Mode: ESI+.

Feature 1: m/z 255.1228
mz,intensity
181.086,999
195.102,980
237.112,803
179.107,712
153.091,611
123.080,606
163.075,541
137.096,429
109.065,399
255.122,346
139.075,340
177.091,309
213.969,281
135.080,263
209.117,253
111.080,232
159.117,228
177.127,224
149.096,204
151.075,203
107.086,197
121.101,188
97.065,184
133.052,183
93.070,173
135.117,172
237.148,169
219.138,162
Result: Ion formula C13H19O5+; adduct and structure open. Confidence 1.00. tR 6.4 min.
Peak assignments: 93.070: C7H9+; 97.065: C6H9O+; 107.086: C8H11+; 109.065: C7H9O+; 111.080: C7H11O+; 121.101: C9H13+; 123.080: C8H11O+; 135.080: C9H11O+; 135.117: C10H15+; 137.096: C9H13O+; 139.075: C8H11O2+; 149.096: C10H13O+; 151.075: C9H11O2+; 153.091: C9H13O2+; 159.117: C12H15+; 163.075: C10H11O2+; 177.091: C11H13O2+; 177.127: C12H17O+; 179.107: C11H15O2+; 181.086: C10H13O3+; 195.102: C11H15O3+; 209.117: C12H17O3+; 237.112: C13H17O4+; 255.122: C13H19O5+ (precursor)

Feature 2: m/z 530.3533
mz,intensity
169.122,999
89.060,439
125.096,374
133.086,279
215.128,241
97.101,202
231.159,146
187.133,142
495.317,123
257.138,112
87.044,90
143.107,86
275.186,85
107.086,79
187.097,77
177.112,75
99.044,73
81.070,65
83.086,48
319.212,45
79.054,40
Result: C24H52NO11+; most likely C24H48O11 as [M+NH4]+. No structure assigned. Confidence 0.97. tR 6.4 min.
Peak assignments: 79.054: C6H7+; 81.070: C6H9+; 83.086: C6H11+; 87.044: C4H7O2+; 89.060: C4H9O2+; 97.101: C7H13+; 99.044: C5H7O2+; 107.086: C8H11+; 125.096: C8H13O+; 133.086: C6H13O3+; 143.107: C8H15O2+; 169.122: C10H17O2+; 177.112: C8H17O4+; 187.097: C9H15O4+; 187.133: C10H19O3+; 215.128: C11H19O4+; 231.159: C12H23O4+; 257.138: C13H21O5+; 275.186: C14H27O5+; 495.317: C24H47O10+

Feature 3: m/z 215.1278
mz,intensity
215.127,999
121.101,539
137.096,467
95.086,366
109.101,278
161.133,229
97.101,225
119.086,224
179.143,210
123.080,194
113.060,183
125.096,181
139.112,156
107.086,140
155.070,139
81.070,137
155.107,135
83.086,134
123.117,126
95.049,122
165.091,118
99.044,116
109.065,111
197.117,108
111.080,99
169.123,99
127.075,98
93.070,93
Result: Ion formula C11H19O4+; adduct and structure open. Confidence 0.99. tR 6.4 min.
Peak assignments: 81.070: C6H9+; 83.086: C6H11+; 93.070: C7H9+; 95.049: C6H7O+; 95.086: C7H11+; 97.101: C7H13+; 99.044: C5H7O2+; 107.086: C8H11+; 109.065: C7H9O+; 109.101: C8H13+; 111.080: C7H11O+; 113.060: C6H9O2+; 119.086: C9H11+; 121.101: C9H13+; 123.080: C8H11O+; 123.117: C9H15+; 125.096: C8H13O+; 127.075: C7H11O2+; 137.096: C9H13O+; 139.112: C9H15O+; 155.070: C8H11O3+; 155.107: C9H15O2+; 165.091: C10H13O2+; 169.123: C10H17O2+; 197.117: C11H17O3+; 215.127: C11H19O4+ (precursor)

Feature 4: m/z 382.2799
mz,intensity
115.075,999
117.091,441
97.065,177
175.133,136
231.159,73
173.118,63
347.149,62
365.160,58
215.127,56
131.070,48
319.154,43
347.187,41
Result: C18H40NO7+; most likely C18H36O7 as [M+NH4]+. No structure assigned. Likely class: Organooxygen compounds. Confidence 0.96. tR 6.4 min.
Candidates for C18H36O7 [M+NH4]+, with the chance of each: 0.07 CC(O)COC(C)COC(C)COC(C)COC(C)COCC1CO1 (in silico); 0.04 CC(O)COC(C)COCC(C)OCC(C)OCC1COC(C)(C)O1; 0.03 CC(=O)COCC(C)OCC(C)OCC(C)OCC(C)OCC(C)O (in silico); 0.86 none of these
Peak assignments: 97.065: C6H9O+; 115.075: C6H11O2+; 117.091: C6H13O2+; 131.070: C6H11O3+; 173.118: C9H17O3+; 175.133: C9H19O3+

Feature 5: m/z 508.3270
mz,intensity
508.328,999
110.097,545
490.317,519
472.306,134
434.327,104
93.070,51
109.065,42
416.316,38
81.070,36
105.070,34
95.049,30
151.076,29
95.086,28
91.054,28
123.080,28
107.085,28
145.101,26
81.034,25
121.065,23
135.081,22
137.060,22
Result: Ion formula C28H46NO7+; adduct and structure open. Confidence 1.00. tR 6.4 min.
Peak assignments: 81.034: C5H5O+; 81.070: C6H9+; 91.054: C7H7+; 93.070: C7H9+; 95.049: C6H7O+; 95.086: C7H11+; 105.070: C8H9+; 107.085: C8H11+; 109.065: C7H9O+; 110.097: C7H12N+; 121.065: C8H9O+; 123.080: C8H11O+; 135.081: C9H11O+; 137.060: C8H9O2+; 145.101: C11H13+; 151.076: C9H11O2+; 416.316: C26H42NO3+; 434.327: C26H44NO4+; 472.306: C28H42NO5+; 490.317: C28H44NO6+; 508.328: C28H46NO7+ (precursor)

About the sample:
Source given for the study: environmental samples
Instrument: Q Exactive
Material: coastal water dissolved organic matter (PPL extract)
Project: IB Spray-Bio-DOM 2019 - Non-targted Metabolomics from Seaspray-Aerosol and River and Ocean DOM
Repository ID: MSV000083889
